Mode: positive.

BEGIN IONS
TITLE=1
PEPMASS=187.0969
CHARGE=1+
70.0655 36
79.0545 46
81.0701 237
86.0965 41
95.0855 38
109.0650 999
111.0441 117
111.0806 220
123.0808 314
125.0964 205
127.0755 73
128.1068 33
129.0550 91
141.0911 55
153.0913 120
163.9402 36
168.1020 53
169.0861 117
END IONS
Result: Composition C9H15O4+; not identified further. Elutes at 118 s.
Peaks: m/z 169.0861 C9H13O3+ (H2O lost); m/z 141.0911 C8H13O2+ (CH2O2 lost); m/z 129.0550 C6H9O3+ (C3H6O lost); m/z 127.0755 C7H11O2+ (C2H4O2 lost); m/z 125.0964 C8H13O+ (CH2O3 lost); m/z 111.0806 C7H11O+ (C2H4O3 lost); m/z 111.0441 C6H7O2+ (C3H8O2 lost); m/z 109.0650 C7H9O+ (C2H6O3 lost); m/z 81.0701 C6H9+; m/z 79.0545 C6H7+

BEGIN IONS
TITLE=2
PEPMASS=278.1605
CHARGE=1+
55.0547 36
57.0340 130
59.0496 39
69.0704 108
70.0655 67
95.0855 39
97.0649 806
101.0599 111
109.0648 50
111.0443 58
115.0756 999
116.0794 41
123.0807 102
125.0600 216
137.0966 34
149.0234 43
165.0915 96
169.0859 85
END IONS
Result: Likely formula C12H20O6 ([M+NH4]+, ion C12H24NO6+). Elutes at 119 s.
Peaks: m/z 169.0859 C9H13O3+; m/z 165.0915 C10H13O2+; m/z 149.0234 C8H5O3+; m/z 125.0600 C7H9O2+; m/z 115.0756 C6H11O2+; m/z 111.0443 C6H7O2+; m/z 109.0648 C7H9O+; m/z 101.0599 C5H9O2+; m/z 97.0649 C6H9O+; m/z 69.0704 C5H9+; m/z 57.0340 C3H5O+

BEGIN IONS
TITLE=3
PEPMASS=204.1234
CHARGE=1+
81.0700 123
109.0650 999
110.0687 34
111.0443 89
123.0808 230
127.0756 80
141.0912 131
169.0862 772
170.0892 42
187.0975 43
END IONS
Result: Composition C9H18NO4+; not identified further. Class: Lactones. Elutes at 119 s.
Peaks: m/z 187.0975 C9H15O4+ (NH3 lost); m/z 169.0862 C9H13O3+ (H2O + NH3 lost); m/z 141.0912 C8H13O2+ (CH5NO2 lost); m/z 127.0756 C7H11O2+ (C2H7NO2 lost); m/z 111.0443 C6H7O2+ (C3H11NO2 lost); m/z 109.0650 C7H9O+ (C2H9NO3 lost); m/z 81.0700 C6H9+

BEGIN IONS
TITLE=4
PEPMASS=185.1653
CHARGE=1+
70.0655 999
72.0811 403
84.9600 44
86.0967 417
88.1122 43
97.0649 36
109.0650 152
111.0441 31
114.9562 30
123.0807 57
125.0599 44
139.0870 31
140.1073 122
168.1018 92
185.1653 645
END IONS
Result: Composition C10H21N2O+; not identified further. Class: Carboxylic acids and derivatives. Elutes at 120 s.
Peaks: m/z 185.1653 precursor; m/z 140.1073 C8H14NO+ (C2H7N lost); m/z 88.1122 C5H14N+ (C5H7NO lost); m/z 86.0967 C5H12N+ (C5H9NO lost); m/z 72.0811 C4H10N+; m/z 70.0655 C4H8N+

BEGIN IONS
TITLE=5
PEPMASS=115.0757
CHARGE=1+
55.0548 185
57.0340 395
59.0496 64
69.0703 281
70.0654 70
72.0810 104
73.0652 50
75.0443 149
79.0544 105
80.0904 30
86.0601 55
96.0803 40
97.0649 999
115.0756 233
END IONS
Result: Composition C6H11O2+; not identified further. Elutes at 121 s.
Peaks: m/z 115.0756 precursor; m/z 97.0649 C6H9O+ (H2O lost); m/z 79.0544 C6H7+ (2 H2O lost); m/z 75.0443 C3H7O2+ (C3H4 lost); m/z 73.0652 C4H9O+ (C2H2O lost); m/z 69.0703 C5H9+ (CH2O2 lost); m/z 59.0496 C3H7O+ (C3H4O lost); m/z 57.0340 C3H5O+ (C3H6O lost); m/z 55.0548 C4H7+ (C2H4O2 lost)

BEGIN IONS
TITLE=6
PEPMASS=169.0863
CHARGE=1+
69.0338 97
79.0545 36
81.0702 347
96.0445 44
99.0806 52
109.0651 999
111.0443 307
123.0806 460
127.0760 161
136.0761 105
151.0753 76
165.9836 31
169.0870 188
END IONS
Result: Composition C9H13O3+; not identified further. Elutes at 121 s.
Peaks: m/z 169.0870 precursor; m/z 151.0753 C9H11O2+ (H2O lost); m/z 127.0760 C7H11O2+ (C2H2O lost); m/z 111.0443 C6H7O2+ (C3H6O lost); m/z 109.0651 C7H9O+ (C2H4O2 lost); m/z 99.0806 C6H11O+ (C3H2O2 lost); m/z 81.0702 C6H9+ (C3H4O3 lost); m/z 69.0338 C4H5O+

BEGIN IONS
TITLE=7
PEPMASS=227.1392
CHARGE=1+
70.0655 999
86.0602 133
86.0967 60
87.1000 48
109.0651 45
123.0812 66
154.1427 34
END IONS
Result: Likely formula C11H18N2O3 ([M+H]+, ion C11H19N2O3+). Class: Carboxylic acids and derivatives. Elutes at 121 s.
Peaks: m/z 109.0651 C7H9O+; m/z 86.0967 C5H12N+; m/z 86.0602 C4H8NO+; m/z 70.0655 C4H8N+

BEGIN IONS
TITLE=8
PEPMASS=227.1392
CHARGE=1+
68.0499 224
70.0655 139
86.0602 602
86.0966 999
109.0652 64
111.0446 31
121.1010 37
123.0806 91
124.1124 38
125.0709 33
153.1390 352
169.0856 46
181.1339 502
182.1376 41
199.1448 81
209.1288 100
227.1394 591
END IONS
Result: Likely formula C11H18N2O3 ([M+H]+, ion C11H19N2O3+). Elutes at 122 s.
Peaks: m/z 227.1394 precursor; m/z 209.1288 C11H17N2O2+ (H2O lost); m/z 199.1448 C10H19N2O2+ (CO lost); m/z 181.1339 C10H17N2O+ (CH2O2 lost); m/z 169.0856 C9H13O3+ (C2H6N2 lost); m/z 153.1390 C9H17N2+ (C2H2O3 lost); m/z 109.0652 C7H9O+; m/z 86.0966 C5H12N+; m/z 86.0602 C4H8NO+; m/z 70.0655 C4H8N+; m/z 68.0499 C4H6N+
Possible structures for C11H18N2O3 [M+H]+ (probability): 0.27 CC(C)CC1NC(=O)C2C(O)CCN2C1=O; 0.12 cyclo(L-Leu-L-4-Hyp), CC(C)CC1NC(=O)C2CC(O)CN2C1=O; 0.09 cyclo(2-Hydroxy-Pro-Leu), CC(C)CC1NC(=O)C2(O)CCCN2C1=O; 0.06 CCC(C)C1NC(=O)C2C(O)CCN2C1=O; 0.06 CC(C)CC1N=C(O)C2CCC(O)N2C1=O; 0.40 other

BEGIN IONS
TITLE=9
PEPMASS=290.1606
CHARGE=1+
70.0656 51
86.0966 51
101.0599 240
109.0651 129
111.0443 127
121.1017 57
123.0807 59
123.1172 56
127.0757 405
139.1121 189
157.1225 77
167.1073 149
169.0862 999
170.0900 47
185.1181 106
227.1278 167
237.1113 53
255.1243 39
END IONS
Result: Likely formula C13H20O6 ([M+NH4]+, ion C13H24NO6+). Elutes at 122 s.
Peaks: m/z 227.1278 C12H19O4+ (CH5NO2 lost); m/z 185.1181 C10H17O3+; m/z 169.0862 C9H13O3+; m/z 167.1073 C10H15O2+; m/z 157.1225 C9H17O2+; m/z 139.1121 C9H15O+; m/z 127.0757 C7H11O2+; m/z 123.1172 C9H15+; m/z 121.1017 C9H13+; m/z 111.0443 C6H7O2+; m/z 109.0651 C7H9O+; m/z 101.0599 C5H9O2+
Possible structures for C13H20O6 [M+NH4]+ (probability): 0.05 6,8-dioxotridecanedioic acid, O=C(O)CCCCC(=O)CC(=O)CCCCC(=O)O; 0.03 CCC1CC(=O)OC(C)CC(=O)OC(C)CC(=O)O1; 0.03 CC(C)(CC(=O)CC(=O)CC(C)(C)C(=O)O)C(=O)O (in silico); 0.89 other

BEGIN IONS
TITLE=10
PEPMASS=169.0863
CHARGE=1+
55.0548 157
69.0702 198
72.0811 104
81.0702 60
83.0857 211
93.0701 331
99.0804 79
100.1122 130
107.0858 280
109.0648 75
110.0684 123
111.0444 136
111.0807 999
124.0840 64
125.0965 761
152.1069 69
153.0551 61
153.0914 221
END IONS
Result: Composition C9H13O3+; not identified further. Elutes at 122 s.
Peaks: m/z 153.0551 C8H9O3+ (CH4 lost); m/z 125.0965 C8H13O+ (CO2 lost); m/z 111.0807 C7H11O+ (C2H2O2 lost); m/z 111.0444 C6H7O2+ (C3H6O lost); m/z 109.0648 C7H9O+ (C2H4O2 lost); m/z 107.0858 C8H11+ (CH2O3 lost); m/z 99.0804 C6H11O+ (C3H2O2 lost); m/z 93.0701 C7H9+ (C2H4O3 lost); m/z 83.0857 C6H11+ (C3H2O3 lost); m/z 81.0702 C6H9+ (C3H4O3 lost); m/z 69.0702 C5H9+; m/z 55.0548 C4H7+

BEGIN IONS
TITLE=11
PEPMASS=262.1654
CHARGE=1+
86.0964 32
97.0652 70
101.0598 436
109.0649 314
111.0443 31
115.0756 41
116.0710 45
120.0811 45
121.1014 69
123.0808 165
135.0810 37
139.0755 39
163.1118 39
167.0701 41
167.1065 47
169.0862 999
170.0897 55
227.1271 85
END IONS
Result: Likely formula C12H20O5 ([M+NH4]+, ion C12H24NO5+). Elutes at 123 s.
Peaks: m/z 169.0862 C9H13O3+ (C3H11NO2 lost); m/z 167.1065 C10H15O2+ (C2H9NO3 lost); m/z 167.0701 C9H11O3+ (C3H13NO2 lost); m/z 121.1014 C9H13+; m/z 115.0756 C6H11O2+; m/z 109.0649 C7H9O+; m/z 101.0598 C5H9O2+; m/z 97.0652 C6H9O+

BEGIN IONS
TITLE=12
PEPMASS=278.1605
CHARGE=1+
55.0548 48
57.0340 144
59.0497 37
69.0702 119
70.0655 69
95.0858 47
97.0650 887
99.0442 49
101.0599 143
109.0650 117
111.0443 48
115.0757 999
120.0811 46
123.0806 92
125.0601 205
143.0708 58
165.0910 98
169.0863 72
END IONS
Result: Likely formula C12H20O6 ([M+NH4]+, ion C12H24NO6+). Elutes at 124 s.
Peaks: m/z 169.0863 C9H13O3+; m/z 165.0910 C10H13O2+; m/z 143.0708 C7H11O3+; m/z 125.0601 C7H9O2+; m/z 115.0757 C6H11O2+; m/z 111.0443 C6H7O2+; m/z 109.0650 C7H9O+; m/z 101.0599 C5H9O2+; m/z 99.0442 C5H7O2+; m/z 97.0650 C6H9O+; m/z 95.0858 C7H11+; m/z 69.0702 C5H9+; m/z 57.0340 C3H5O+; m/z 55.0548 C4H7+

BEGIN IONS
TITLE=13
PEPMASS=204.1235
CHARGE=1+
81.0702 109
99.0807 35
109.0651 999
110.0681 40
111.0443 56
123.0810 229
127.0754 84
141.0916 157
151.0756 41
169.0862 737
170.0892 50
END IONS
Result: Composition C9H18NO4+; not identified further. Class: Lactones. Elutes at 124 s.
Peaks: m/z 169.0862 C9H13O3+ (H2O + NH3 lost); m/z 151.0756 C9H11O2+ (2 H2O + NH3 lost); m/z 141.0916 C8H13O2+ (CH5NO2 lost); m/z 127.0754 C7H11O2+ (C2H7NO2 lost); m/z 111.0443 C6H7O2+ (C3H11NO2 lost); m/z 109.0651 C7H9O+ (C2H9NO3 lost); m/z 81.0702 C6H9+

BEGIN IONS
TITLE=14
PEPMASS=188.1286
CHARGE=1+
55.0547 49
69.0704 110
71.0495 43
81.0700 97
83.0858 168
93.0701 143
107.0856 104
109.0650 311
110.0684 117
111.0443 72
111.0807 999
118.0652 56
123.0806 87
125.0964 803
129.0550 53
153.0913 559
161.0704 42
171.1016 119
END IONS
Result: Composition C9H18NO3+; not identified further. Class: Lactones. Elutes at 125 s.
Peaks: m/z 171.1016 C9H15O3+ (NH3 lost); m/z 153.0913 C9H13O2+ (H2O + NH3 lost); m/z 129.0550 C6H9O3+ (C3H9N lost); m/z 125.0964 C8H13O+ (CH5NO2 lost); m/z 111.0807 C7H11O+ (C2H7NO2 lost); m/z 111.0443 C6H7O2+ (C3H11NO lost); m/z 109.0650 C7H9O+ (C2H9NO2 lost); m/z 107.0856 C8H11+ (CH7NO3 lost); m/z 93.0701 C7H9+ (C2H9NO3 lost); m/z 83.0858 C6H11+; m/z 81.0700 C6H9+; m/z 71.0495 C4H7O+; m/z 69.0704 C5H9+; m/z 55.0547 C4H7+

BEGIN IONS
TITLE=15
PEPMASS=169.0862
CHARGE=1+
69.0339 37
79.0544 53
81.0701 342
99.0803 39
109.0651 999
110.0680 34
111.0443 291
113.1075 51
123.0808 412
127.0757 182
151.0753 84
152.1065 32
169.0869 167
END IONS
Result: Composition C9H13O3+; not identified further. Elutes at 126 s.
Peaks: m/z 169.0869 precursor; m/z 151.0753 C9H11O2+ (H2O lost); m/z 127.0757 C7H11O2+ (C2H2O lost); m/z 111.0443 C6H7O2+ (C3H6O lost); m/z 109.0651 C7H9O+ (C2H4O2 lost); m/z 81.0701 C6H9+ (C3H4O3 lost); m/z 79.0544 C6H7+ (C3H6O3 lost)

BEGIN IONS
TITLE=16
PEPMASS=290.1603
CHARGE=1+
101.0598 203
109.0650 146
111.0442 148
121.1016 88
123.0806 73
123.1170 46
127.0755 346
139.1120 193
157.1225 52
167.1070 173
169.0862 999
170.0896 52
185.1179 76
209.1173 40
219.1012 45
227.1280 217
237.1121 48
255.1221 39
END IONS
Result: Likely formula C13H20O6 ([M+NH4]+, ion C13H24NO6+). Elutes at 127 s.
Peaks: m/z 237.1121 C13H17O4+ (2 H2O + NH3 lost); m/z 227.1280 C12H19O4+ (CH5NO2 lost); m/z 219.1012 C13H15O3+ (H9NO3 lost); m/z 185.1179 C10H17O3+; m/z 169.0862 C9H13O3+; m/z 167.1070 C10H15O2+; m/z 157.1225 C9H17O2+; m/z 139.1120 C9H15O+; m/z 127.0755 C7H11O2+; m/z 123.1170 C9H15+; m/z 121.1016 C9H13+; m/z 111.0442 C6H7O2+; m/z 109.0650 C7H9O+; m/z 101.0598 C5H9O2+
Possible structures for C13H20O6 [M+NH4]+ (probability): 0.05 6,8-dioxotridecanedioic acid, O=C(O)CCCCC(=O)CC(=O)CCCCC(=O)O; 0.03 CCC1CC(=O)OC(C)CC(=O)OC(C)CC(=O)O1; 0.03 CC(C)(CC(=O)CC(=O)CC(C)(C)C(=O)O)C(=O)O (in silico); 0.89 other

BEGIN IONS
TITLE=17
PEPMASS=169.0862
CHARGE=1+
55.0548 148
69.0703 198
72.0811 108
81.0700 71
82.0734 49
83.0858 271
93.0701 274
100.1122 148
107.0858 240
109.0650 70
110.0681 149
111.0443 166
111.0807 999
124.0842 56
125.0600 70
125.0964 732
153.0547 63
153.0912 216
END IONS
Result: Composition C9H13O3+; not identified further. Elutes at 127 s.
Peaks: m/z 153.0547 C8H9O3+ (CH4 lost); m/z 125.0964 C8H13O+ (CO2 lost); m/z 125.0600 C7H9O2+ (C2H4O lost); m/z 111.0807 C7H11O+ (C2H2O2 lost); m/z 111.0443 C6H7O2+ (C3H6O lost); m/z 109.0650 C7H9O+ (C2H4O2 lost); m/z 107.0858 C8H11+ (CH2O3 lost); m/z 93.0701 C7H9+ (C2H4O3 lost); m/z 83.0858 C6H11+ (C3H2O3 lost); m/z 81.0700 C6H9+ (C3H4O3 lost); m/z 69.0703 C5H9+; m/z 55.0548 C4H7+

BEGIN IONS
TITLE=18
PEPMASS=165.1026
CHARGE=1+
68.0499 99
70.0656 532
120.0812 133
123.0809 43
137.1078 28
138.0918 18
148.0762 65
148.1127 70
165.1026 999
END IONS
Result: Composition C9H13N2O+; not identified further. Elutes at 128 s.
Peaks: m/z 165.1026 precursor; m/z 148.0762 C9H10NO+ (NH3 lost); m/z 137.1078 C8H13N2+ (CO lost); m/z 120.0812 C8H10N+ (CH3NO lost); m/z 70.0656 C4H8N+ (C5H5NO lost); m/z 68.0499 C4H6N+ (C5H7NO lost)

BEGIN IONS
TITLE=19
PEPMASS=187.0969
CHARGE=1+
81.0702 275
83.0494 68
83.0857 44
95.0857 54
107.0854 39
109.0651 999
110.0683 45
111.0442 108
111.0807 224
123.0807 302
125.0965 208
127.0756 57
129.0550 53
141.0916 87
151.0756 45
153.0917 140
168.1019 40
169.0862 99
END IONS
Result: Composition C9H15O4+; not identified further. Elutes at 129 s.
Peaks: m/z 169.0862 C9H13O3+ (H2O lost); m/z 151.0756 C9H11O2+ (2 H2O lost); m/z 141.0916 C8H13O2+ (CH2O2 lost); m/z 129.0550 C6H9O3+ (C3H6O lost); m/z 127.0756 C7H11O2+ (C2H4O2 lost); m/z 125.0965 C8H13O+ (CH2O3 lost); m/z 111.0807 C7H11O+ (C2H4O3 lost); m/z 111.0442 C6H7O2+ (C3H8O2 lost); m/z 109.0651 C7H9O+ (C2H6O3 lost); m/z 95.0857 C7H11+ (C2H4O4 lost); m/z 83.0857 C6H11+; m/z 83.0494 C5H7O+; m/z 81.0702 C6H9+

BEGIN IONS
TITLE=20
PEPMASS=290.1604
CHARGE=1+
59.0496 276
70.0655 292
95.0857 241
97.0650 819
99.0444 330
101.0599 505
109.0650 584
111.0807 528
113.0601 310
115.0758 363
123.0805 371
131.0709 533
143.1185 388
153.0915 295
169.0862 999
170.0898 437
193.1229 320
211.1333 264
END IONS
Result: Composition C13H24NO6+; not identified further. Elutes at 129 s.
Peaks: m/z 211.1333 C12H19O3+ (CH5NO3 lost); m/z 193.1229 C12H17O2+ (CH7NO4 lost); m/z 169.0862 C9H13O3+; m/z 153.0915 C9H13O2+; m/z 131.0709 C6H11O3+; m/z 115.0758 C6H11O2+; m/z 113.0601 C6H9O2+; m/z 111.0807 C7H11O+; m/z 109.0650 C7H9O+; m/z 101.0599 C5H9O2+; m/z 99.0444 C5H7O2+; m/z 97.0650 C6H9O+; m/z 95.0857 C7H11+; m/z 59.0496 C3H7O+

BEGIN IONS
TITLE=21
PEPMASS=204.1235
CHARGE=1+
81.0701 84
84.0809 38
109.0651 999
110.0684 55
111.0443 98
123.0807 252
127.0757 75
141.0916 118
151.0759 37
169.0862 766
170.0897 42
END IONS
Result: Composition C9H18NO4+; not identified further. Class: Lactones. Elutes at 130 s.
Peaks: m/z 169.0862 C9H13O3+ (H2O + NH3 lost); m/z 141.0916 C8H13O2+ (CH5NO2 lost); m/z 127.0757 C7H11O2+ (C2H7NO2 lost); m/z 111.0443 C6H7O2+ (C3H11NO2 lost); m/z 109.0651 C7H9O+ (C2H9NO3 lost); m/z 81.0701 C6H9+

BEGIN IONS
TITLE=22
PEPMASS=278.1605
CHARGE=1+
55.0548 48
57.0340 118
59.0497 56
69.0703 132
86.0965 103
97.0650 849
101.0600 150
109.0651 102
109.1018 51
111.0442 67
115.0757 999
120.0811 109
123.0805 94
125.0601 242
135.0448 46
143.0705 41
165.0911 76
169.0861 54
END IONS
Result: Likely formula C12H20O6 ([M+NH4]+, ion C12H24NO6+). Elutes at 130 s.
Peaks: m/z 169.0861 C9H13O3+; m/z 165.0911 C10H13O2+; m/z 143.0705 C7H11O3+; m/z 135.0448 C8H7O2+; m/z 125.0601 C7H9O2+; m/z 115.0757 C6H11O2+; m/z 111.0442 C6H7O2+; m/z 109.1018 C8H13+; m/z 109.0651 C7H9O+; m/z 101.0600 C5H9O2+; m/z 97.0650 C6H9O+; m/z 69.0703 C5H9+; m/z 59.0497 C3H7O+; m/z 57.0340 C3H5O+; m/z 55.0548 C4H7+

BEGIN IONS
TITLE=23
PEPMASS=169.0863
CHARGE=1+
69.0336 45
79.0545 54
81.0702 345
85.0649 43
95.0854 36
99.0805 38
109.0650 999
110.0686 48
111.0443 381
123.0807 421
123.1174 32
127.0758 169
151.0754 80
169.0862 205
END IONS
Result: Composition C9H13O3+; not identified further. Elutes at 132 s.
Peaks: m/z 169.0862 precursor; m/z 151.0754 C9H11O2+ (H2O lost); m/z 127.0758 C7H11O2+ (C2H2O lost); m/z 111.0443 C6H7O2+ (C3H6O lost); m/z 109.0650 C7H9O+ (C2H4O2 lost); m/z 85.0649 C5H9O+ (C4H4O2 lost); m/z 81.0702 C6H9+ (C3H4O3 lost); m/z 79.0545 C6H7+ (C3H6O3 lost); m/z 69.0336 C4H5O+

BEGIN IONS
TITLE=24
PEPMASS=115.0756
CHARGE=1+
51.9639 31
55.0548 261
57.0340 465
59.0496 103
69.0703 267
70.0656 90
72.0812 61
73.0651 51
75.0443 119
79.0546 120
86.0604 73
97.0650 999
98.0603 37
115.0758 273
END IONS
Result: Composition C6H11O2+; not identified further. Elutes at 132 s.
Peaks: m/z 115.0758 precursor; m/z 97.0650 C6H9O+ (H2O lost); m/z 79.0546 C6H7+ (2 H2O lost); m/z 75.0443 C3H7O2+ (C3H4 lost); m/z 73.0651 C4H9O+ (C2H2O lost); m/z 69.0703 C5H9+ (CH2O2 lost); m/z 59.0496 C3H7O+ (C3H4O lost); m/z 57.0340 C3H5O+ (C3H6O lost); m/z 55.0548 C4H7+ (C2H4O2 lost)

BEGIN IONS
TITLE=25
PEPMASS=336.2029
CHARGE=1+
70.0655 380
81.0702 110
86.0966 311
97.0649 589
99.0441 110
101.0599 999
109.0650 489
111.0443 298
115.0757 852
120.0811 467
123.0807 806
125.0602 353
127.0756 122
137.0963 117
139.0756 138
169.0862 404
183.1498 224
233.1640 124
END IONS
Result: Composition C15H30NO7+; not identified further. Elutes at 132 s.
Peaks: m/z 169.0862 C9H13O3+; m/z 139.0756 C8H11O2+; m/z 137.0963 C9H13O+; m/z 127.0756 C7H11O2+; m/z 125.0602 C7H9O2+; m/z 115.0757 C6H11O2+; m/z 111.0443 C6H7O2+; m/z 109.0650 C7H9O+; m/z 101.0599 C5H9O2+; m/z 99.0441 C5H7O2+; m/z 97.0649 C6H9O+; m/z 81.0702 C6H9+

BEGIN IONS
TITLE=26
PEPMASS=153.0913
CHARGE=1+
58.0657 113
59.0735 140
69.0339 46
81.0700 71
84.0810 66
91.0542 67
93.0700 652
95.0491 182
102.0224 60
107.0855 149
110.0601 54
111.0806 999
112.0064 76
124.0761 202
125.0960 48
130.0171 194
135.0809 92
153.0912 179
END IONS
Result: Composition C9H13O2+; not identified further. Elutes at 132 s.
Peaks: m/z 153.0912 precursor; m/z 135.0809 C9H11O+ (H2O lost); m/z 125.0960 C8H13O+ (CO lost); m/z 111.0806 C7H11O+ (C2H2O lost); m/z 107.0855 C8H11+ (CH2O2 lost); m/z 95.0491 C6H7O+ (C3H6O lost); m/z 93.0700 C7H9+ (C2H4O2 lost); m/z 91.0542 C7H7+ (C2H6O2 lost); m/z 81.0700 C6H9+ (C3H4O2 lost); m/z 69.0339 C4H5O+ (C5H8O lost)

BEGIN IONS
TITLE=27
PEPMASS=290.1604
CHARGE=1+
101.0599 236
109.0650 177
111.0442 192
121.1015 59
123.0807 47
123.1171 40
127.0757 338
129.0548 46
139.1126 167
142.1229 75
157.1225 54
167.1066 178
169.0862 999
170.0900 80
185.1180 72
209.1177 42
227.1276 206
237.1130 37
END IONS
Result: Likely formula C13H20O6 ([M+NH4]+, ion C13H24NO6+). Elutes at 132 s.
Peaks: m/z 227.1276 C12H19O4+ (CH5NO2 lost); m/z 209.1177 C12H17O3+ (CH7NO3 lost); m/z 185.1180 C10H17O3+; m/z 169.0862 C9H13O3+; m/z 167.1066 C10H15O2+; m/z 157.1225 C9H17O2+; m/z 139.1126 C9H15O+; m/z 129.0548 C6H9O3+; m/z 127.0757 C7H11O2+; m/z 123.1171 C9H15+; m/z 121.1015 C9H13+; m/z 111.0442 C6H7O2+; m/z 109.0650 C7H9O+; m/z 101.0599 C5H9O2+
Possible structures for C13H20O6 [M+NH4]+ (probability): 0.05 6,8-dioxotridecanedioic acid, O=C(O)CCCCC(=O)CC(=O)CCCCC(=O)O; 0.03 CCC1CC(=O)OC(C)CC(=O)OC(C)CC(=O)O1; 0.03 CC(C)(CC(=O)CC(=O)CC(C)(C)C(=O)O)C(=O)O (in silico); 0.89 other

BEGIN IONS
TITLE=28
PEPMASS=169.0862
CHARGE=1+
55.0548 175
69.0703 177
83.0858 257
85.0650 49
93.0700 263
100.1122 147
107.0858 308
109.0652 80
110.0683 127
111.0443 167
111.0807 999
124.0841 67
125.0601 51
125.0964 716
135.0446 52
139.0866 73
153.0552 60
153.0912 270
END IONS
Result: Composition C9H13O3+; not identified further. Elutes at 133 s.
Peaks: m/z 153.0552 C8H9O3+ (CH4 lost); m/z 135.0446 C8H7O2+ (CH6O lost); m/z 125.0964 C8H13O+ (CO2 lost); m/z 125.0601 C7H9O2+ (C2H4O lost); m/z 111.0807 C7H11O+ (C2H2O2 lost); m/z 111.0443 C6H7O2+ (C3H6O lost); m/z 109.0652 C7H9O+ (C2H4O2 lost); m/z 107.0858 C8H11+ (CH2O3 lost); m/z 93.0700 C7H9+ (C2H4O3 lost); m/z 85.0650 C5H9O+ (C4H4O2 lost); m/z 83.0858 C6H11+ (C3H2O3 lost); m/z 69.0703 C5H9+; m/z 55.0548 C4H7+

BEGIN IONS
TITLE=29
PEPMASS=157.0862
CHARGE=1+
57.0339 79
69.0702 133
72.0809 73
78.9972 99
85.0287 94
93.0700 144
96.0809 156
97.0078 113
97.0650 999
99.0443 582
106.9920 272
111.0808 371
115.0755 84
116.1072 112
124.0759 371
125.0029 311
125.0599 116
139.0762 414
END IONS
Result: Composition C8H13O3+; not identified further. Elutes at 133 s.
Peaks: m/z 139.0762 C8H11O2+ (H2O lost); m/z 125.0599 C7H9O2+ (CH4O lost); m/z 115.0755 C6H11O2+ (C2H2O lost); m/z 111.0808 C7H11O+ (CH2O2 lost); m/z 99.0443 C5H7O2+ (C3H6O lost); m/z 97.0650 C6H9O+ (C2H4O2 lost); m/z 93.0700 C7H9+ (CH2O2 + H2O lost); m/z 85.0287 C4H5O2+ (C4H8O lost); m/z 69.0702 C5H9+ (C3H4O3 lost); m/z 57.0339 C3H5O+
Possible structures for C8H12O3 [M+H]+ (probability): 0.05 Musacin E, CC=CC(O)C1CCC(=O)O1; 0.04 3-acetyl-5-ethyloxolan-2-one, CCC1CC(C(C)=O)C(=O)O1; 0.04 5-(3-oxobutyl)oxolan-2-one, CC(=O)CCC1CCC(=O)O1; 0.87 other

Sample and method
Sample origin: Homo sapiens
MS platform: Q Exactive
Sample metadata: treatment: peroxymonosulfate bleaching; method: C18 LC-MS/MS positive mode DDA, Q Exactive; material: tooth crown (enamel and dentin)
Title: phase 3 300 human teeth samples
